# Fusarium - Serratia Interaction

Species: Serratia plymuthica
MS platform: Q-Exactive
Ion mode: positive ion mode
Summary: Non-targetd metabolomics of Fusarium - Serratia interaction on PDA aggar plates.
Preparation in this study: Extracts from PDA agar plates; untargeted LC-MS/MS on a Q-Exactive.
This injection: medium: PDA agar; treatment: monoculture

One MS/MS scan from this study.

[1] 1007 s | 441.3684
90.9767 1
98.0964 6 C6H12N+
149.1029 1
177.9917 1
181.2128 1
230.2064 1
294.3149 5 C20H40N+ loss of C5H9NO4
296.3302 3 C20H42N+ loss of C5H7NO4
409.3420 25 C24H45N2O3+ loss of CH4O
423.3586 35 C25H47N2O3+ loss of H2O
441.3684 100 C25H49N2O4+ (precursor)

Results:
1 (441.3684): Tentative composition C25H49N2O4+.
